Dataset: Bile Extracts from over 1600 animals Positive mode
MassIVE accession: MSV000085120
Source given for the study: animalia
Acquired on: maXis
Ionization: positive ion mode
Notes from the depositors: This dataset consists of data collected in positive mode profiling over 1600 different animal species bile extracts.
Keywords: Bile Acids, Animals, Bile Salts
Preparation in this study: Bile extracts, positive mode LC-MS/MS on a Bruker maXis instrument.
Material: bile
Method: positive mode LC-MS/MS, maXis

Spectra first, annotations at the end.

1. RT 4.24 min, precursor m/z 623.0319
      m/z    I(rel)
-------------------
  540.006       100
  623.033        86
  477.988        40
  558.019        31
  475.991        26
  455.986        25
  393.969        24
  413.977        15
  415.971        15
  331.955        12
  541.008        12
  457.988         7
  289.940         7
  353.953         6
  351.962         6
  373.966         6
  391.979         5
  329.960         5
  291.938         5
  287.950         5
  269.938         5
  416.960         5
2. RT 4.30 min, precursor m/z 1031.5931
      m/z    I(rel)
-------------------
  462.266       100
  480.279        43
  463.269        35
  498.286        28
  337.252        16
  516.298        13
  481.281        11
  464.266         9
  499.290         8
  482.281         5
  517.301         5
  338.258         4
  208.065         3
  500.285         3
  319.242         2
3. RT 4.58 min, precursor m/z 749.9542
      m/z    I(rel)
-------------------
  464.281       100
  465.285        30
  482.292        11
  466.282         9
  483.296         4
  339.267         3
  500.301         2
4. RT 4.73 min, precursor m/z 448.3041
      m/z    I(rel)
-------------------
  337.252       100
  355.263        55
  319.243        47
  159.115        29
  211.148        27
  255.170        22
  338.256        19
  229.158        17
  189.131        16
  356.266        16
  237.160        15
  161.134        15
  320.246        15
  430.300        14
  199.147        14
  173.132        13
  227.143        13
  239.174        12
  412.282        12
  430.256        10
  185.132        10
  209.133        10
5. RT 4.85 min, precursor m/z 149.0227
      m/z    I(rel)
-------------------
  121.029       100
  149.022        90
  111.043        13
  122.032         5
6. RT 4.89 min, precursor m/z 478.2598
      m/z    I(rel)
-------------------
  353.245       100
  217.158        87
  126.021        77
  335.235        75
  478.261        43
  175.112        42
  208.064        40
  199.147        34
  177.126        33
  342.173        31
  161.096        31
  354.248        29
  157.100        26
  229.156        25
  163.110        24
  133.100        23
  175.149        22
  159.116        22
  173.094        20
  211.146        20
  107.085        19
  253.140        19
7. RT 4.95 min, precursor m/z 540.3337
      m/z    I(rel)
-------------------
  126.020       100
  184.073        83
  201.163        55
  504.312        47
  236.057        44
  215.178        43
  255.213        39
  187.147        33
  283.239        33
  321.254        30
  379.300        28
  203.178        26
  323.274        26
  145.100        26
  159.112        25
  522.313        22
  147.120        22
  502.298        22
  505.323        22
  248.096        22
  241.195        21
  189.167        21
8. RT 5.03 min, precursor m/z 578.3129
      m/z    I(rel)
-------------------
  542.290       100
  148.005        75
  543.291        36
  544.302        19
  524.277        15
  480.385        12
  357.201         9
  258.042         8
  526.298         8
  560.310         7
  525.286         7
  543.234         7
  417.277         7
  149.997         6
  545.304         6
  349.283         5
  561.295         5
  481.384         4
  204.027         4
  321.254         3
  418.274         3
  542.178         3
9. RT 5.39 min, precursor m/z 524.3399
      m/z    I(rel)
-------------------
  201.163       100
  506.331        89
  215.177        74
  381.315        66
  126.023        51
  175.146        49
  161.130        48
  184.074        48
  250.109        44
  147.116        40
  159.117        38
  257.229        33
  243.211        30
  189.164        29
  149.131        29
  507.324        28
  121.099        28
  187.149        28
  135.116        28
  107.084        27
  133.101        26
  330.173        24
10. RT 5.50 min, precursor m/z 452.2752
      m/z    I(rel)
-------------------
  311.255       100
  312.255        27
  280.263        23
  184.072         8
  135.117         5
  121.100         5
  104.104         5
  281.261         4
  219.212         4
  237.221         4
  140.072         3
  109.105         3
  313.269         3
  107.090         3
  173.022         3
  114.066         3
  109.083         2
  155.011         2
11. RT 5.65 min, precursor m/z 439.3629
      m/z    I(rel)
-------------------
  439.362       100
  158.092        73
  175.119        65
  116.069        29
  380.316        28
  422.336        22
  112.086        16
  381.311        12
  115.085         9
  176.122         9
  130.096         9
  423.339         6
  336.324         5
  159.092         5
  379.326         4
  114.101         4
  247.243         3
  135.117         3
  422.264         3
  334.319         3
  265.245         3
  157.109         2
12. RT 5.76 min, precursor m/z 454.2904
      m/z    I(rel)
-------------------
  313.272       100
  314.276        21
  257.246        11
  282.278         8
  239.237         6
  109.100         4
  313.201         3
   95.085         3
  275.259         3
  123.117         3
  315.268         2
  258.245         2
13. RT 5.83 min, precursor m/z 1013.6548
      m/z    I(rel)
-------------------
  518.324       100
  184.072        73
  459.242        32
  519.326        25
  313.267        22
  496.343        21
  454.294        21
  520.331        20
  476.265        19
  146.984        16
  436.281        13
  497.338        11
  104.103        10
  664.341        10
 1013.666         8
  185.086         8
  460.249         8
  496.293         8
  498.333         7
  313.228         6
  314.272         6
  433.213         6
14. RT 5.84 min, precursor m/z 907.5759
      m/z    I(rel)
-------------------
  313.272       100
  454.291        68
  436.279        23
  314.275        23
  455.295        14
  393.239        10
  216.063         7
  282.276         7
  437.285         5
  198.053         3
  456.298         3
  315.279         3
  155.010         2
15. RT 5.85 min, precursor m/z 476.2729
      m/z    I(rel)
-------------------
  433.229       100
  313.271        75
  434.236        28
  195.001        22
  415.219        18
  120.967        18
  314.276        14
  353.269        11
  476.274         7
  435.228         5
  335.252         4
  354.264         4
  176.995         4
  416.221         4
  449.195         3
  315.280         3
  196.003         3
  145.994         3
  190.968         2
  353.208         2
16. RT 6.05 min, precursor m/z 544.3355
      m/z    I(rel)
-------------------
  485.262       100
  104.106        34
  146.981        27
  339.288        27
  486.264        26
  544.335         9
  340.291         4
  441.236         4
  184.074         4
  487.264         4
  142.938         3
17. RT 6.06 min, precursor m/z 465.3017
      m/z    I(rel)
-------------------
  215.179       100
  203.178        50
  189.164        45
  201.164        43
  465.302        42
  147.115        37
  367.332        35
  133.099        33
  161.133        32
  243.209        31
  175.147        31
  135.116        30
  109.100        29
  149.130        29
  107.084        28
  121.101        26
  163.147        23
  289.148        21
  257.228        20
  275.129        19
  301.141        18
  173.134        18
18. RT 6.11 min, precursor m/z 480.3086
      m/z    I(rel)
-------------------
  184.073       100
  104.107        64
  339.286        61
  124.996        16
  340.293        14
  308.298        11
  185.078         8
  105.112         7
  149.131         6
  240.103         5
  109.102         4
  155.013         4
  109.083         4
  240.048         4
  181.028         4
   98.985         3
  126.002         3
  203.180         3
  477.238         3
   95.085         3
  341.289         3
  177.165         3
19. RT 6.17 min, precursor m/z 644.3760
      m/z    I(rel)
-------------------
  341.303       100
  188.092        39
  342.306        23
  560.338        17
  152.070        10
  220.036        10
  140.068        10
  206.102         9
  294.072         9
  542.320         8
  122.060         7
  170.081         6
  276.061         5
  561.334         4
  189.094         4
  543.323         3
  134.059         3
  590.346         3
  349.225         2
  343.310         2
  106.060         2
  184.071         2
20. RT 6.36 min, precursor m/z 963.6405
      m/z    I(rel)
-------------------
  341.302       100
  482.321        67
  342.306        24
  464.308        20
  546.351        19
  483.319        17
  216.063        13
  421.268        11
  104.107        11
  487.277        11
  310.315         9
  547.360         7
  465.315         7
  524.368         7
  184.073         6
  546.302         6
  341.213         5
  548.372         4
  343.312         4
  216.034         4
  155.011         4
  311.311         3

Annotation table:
1 (623.0319): No confident match or formula.
2 (1031.5931): The ion is C52H91N2O14S2+. Class: Steroids and steroid derivatives.
Chance of each structure for C26H45NO7S [2M+H]+: Taurocholic acid, CC(CCC(=O)NCCS(=O)(=O)O)C1CCC2C3C(O)CC4CC(O)CCC4(C)C3CC(O)C12C, p=30% | CC1CC(O)CC2CC(O)C3C(CC(O)C4(C)C(C(C)CCC(=O)NCCS(=O)(=O)O)CCC34)C12, p=3% | something else, p=67%
3 (749.9542): No confident match or formula.
4 (448.3041): The ion is C26H42NO5+.
Peaks: 159.115 C12H15+ | 173.132 C13H17+ | 185.132 C14H17+ | 199.147 C15H19+ | 209.133 C16H17+ | 211.148 C16H19+ | 227.143 C16H19O+ | 229.158 C16H21O+ | 237.160 C18H21+ | 319.243 C24H31+ (C2H11NO5 lost) | 337.252 C24H33O+ (C2H9NO4 lost) | 355.263 C24H35O2+ (C2H7NO3 lost) | 412.282 C26H38NO3+ (2 H2O lost)
5 (149.0227): The ion is C8H5O3+.
Peaks: 121.029 C7H5O2+ (CO lost) | 149.022 precursor
6 (478.2598): Likely formula C26H39NO5S ([M+H]+, ion C26H40NO5S+). Class: Steroids and steroid derivatives.
Peaks: 107.085 C8H11+ | 126.021 C2H8NO3S+ | 133.100 C10H13+ | 157.100 C12H13+ | 159.116 C12H15+ | 161.096 C11H13O+ | 163.110 C11H15O+ | 173.094 C12H13O+ | 175.112 C12H15O+ | 175.149 C13H19+ | 177.126 C12H17O+ | 199.147 C15H19+ | 208.064 C7H14NO4S+ | 211.146 C16H19+ | 217.158 C15H21O+ | 229.156 C16H21O+ | 253.140 C14H21O4+ | 335.235 C24H31O+ (C2H9NO4S lost) | 342.173 C17H28NO4S+ (C9H12O lost) | 353.245 C24H33O2+ (C2H7NO3S lost) | 478.261 precursor
Chance of each structure: CC(CCC(=O)NCCS(=O)(=O)O)C1CCC2C3C=CC4=CC(=O)CCC4(C)C3CCC12C as [M+H]+ (in silico), p=17% | CC(CCC(=O)NCCS(=O)(=O)O)C1CCC2C3C(O)CC4=CC(=O)CCC4(C)C3CCC12C as [M+H-H2O]+, p=6% | something else, p=77%
7 (540.3337): Precursor ion composition C29H50NO6S+; no structure assigned.
Peaks: 126.020 C2H8NO3S+ | 145.100 C11H13+ | 147.120 C8H19S+ | 187.147 C14H19+ | 189.167 C11H25S+ | 201.163 C15H21+ | 203.178 C15H23+ | 215.178 C16H23+ | 236.057 C8H14NO5S+ | 241.195 C18H25+ | 248.096 C10H18NO4S+ | 255.213 C16H31S+ | 283.239 C21H31+ | 504.312 C29H46NO4S+ (2 H2O lost)
8 (578.3129): Likely formula C29H49NO7S ([M+Na]+, ion C29H49NNaO7S+). Class: Steroids and steroid derivatives.
Peaks: 149.997 C5H5NNaOS+ | 357.201 C20H30NaO4+
9 (524.3399): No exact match. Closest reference: Taurodeoxycholic acid, CC(CCC(=O)NCCS(=O)(=O)O)C1CCC2C3CCC4CC(O)CCC4(C)C3CC(O)C12C ([M+H-H2O]+ 482.2935), shifted by +42.0470 (+C3H6). 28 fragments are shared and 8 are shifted. Ion formula C29H50NO5S+. The scaffold is a hypothesis.
Peaks: 107.084 C8H11+ | 121.099 C9H13+ | 126.023 C2H8NO3S+ | 133.101 C10H13+ | 135.116 C10H15+ | 147.116 C11H15+ | 149.131 C11H17+ | 159.117 C12H15+ | 161.130 C12H17+ | 175.146 C13H19+ | 187.149 C14H19+ | 189.164 C14H21+ | 201.163 C15H21+ | 215.177 C16H23+ | 257.229 C16H33S+ | 330.173 C16H28NO4S+ (C13H22O lost) | 506.331 C29H48NO4S+ (H2O lost)
10 (452.2752): The ion is C21H43NO7P+. Class: Glycerophospholipids.
Peaks: 121.100 C9H13+ | 135.117 C10H15+ | 184.072 C5H15NO4P+ | 219.212 C16H27+ | 237.221 C16H29O+ | 280.263 C18H34NO+ (C3H9O6P lost) | 311.255 C19H35O3+ (C2H8NO4P lost)
11 (439.3629): Likely formula C24H46N4O3 ([M+H]+, ion C24H47N4O3+). Class: Carboxylic acids and derivatives.
Peaks: 112.086 C5H10N3+ | 114.101 C5H12N3+ | 115.085 C5H11N2O+ | 116.069 C5H10NO2+ | 130.096 C5H12N3O+ | 158.092 C6H12N3O2+ | 159.092 C10H11N2+ | 175.119 C6H15N4O2+ | 247.243 C18H31+ (C6H16N4O3 lost) | 336.324 C22H42NO+ (C2H5N3O2 lost) | 379.326 C23H43N2O2+ (CH4N2O lost) | 380.316 C23H42NO3+ (CH5N3 lost) | 381.311 C22H41N2O3+ (C2H6N2 lost) | 422.336 C24H44N3O3+ (NH3 lost) | 439.362 precursor
12 (454.2904): Lipid: LPE 16:0 (C21H44NO7P, [M+H]+). The spectrum gives chain length, not branching or attachment site. Co-elutes with 13, which gives this ion as a fragment: possibly formed in the source.
Peaks: 239.237 C16H31O+ | 257.246 C16H33O2+ (C5H12NO5P lost) | 282.278 C18H36NO+ (C3H9O6P lost) | 313.272 C19H37O3+ (C2H8NO4P lost)
13 (1013.6548): The ion is C48H100N2NaO14P2+.
14 (907.5759): The ion is C42H89N2O14P2+.
Peaks: 282.276 C18H36NO+ | 313.272 C19H37O3+
15 (476.2729): C21H44NO7P, [M+Na]+: LPE 16:0 or an isomer (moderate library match). Compound class: lysophosphatidylethanolamine.
Peaks: 120.967 C2H2O4P+ | 195.001 C3H9NaO6P+ | 313.271 C19H37O3+ (C2H7NNaO4P lost) | 335.252 C19H36NaO3+ (C2H8NO4P lost) | 415.219 C19H37NaO6P+ (C2H7NO lost) | 433.229 C19H39NaO7P+ (C2H5N lost) | 476.274 precursor
16 (544.3355): Likely formula C26H52NO7P ([M+Na]+, ion C26H52NNaO7P+). Class: Glycerophospholipids.
Peaks: 104.106 C5H14NO+ | 146.981 C2H5NaO4P+ | 441.236 C21H39NaO6P+ (C5H13NO lost) | 485.262 C23H43NaO7P+ (C3H9N lost) | 544.335 precursor
17 (465.3017): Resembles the [M+H-2H2O]+ spectrum of 5beta-Cholestane-3alpha,7alpha,26-triol (CC(CO)CCCC(C)C1CCC2C3C(O)CC4CC(O)CCC4(C)C3CCC12C, m/z 385.3465); the precursor differs by +O3S. (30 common, 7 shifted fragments) Ion formula C27H45O4S+. Most simply sulfate added, position undetermined. Treat the relationship as a lead only.
Peaks: 107.084 C8H11+ | 109.100 C8H13+ | 121.101 C9H13+ | 135.116 C10H15+ | 147.115 C11H15+ | 161.133 C12H17+ | 163.147 C12H19+ | 173.134 C10H21S+ | 175.147 C13H19+ | 189.164 C14H21+ | 201.164 C15H21+ | 203.178 C15H23+ | 215.179 C16H23+ | 243.209 C18H27+ | 289.148 C14H25O4S+ (C13H20 lost) | 465.302 precursor
18 (480.3086): The ion is C23H47NO7P+. Class: Glycerophospholipids.
Peaks: 104.107 C5H14NO+ | 109.102 C8H13+ | 149.131 C11H17+ | 184.073 C5H15NO4P+ | 339.286 C21H39O3+ (C2H8NO4P lost)
19 (644.3760): Likely formula C29H58NO12P ([M+H]+, ion C29H59NO12P+). Class: Glycerophospholipids.
Peaks: 122.060 C7H8NO+ | 152.070 C8H10NO2+ | 170.081 C8H12NO3+ | 188.092 C8H14NO4+ | 206.102 C8H16NO5+ | 276.061 C10H15NO6P+ | 341.303 C21H41O3+ | 561.334 C25H54O11P+ (C4H5NO lost)
Chance of each structure for C29H58NO12P [M+H]+: CCCCCCCCCCCCCCCCCC(=O)OCC(O)COP(=O)(O)OCCNCC1(O)OCC(O)C(O)C1O, p=32% | CCCCCCCCCCCCCCCCCC(=O)OC(CO)COP(=O)(O)OCCNCC1(O)OCC(O)C(O)C1O, p=17% | something else, p=51%
20 (963.6405): The ion is C46H97N2O14P2+. Class: Glycerophospholipids.
Peaks: 104.107 C5H14NO+ | 184.073 C5H15NO4P+ | 341.302 C21H41O3+ | 546.302 C23H49NO11P+
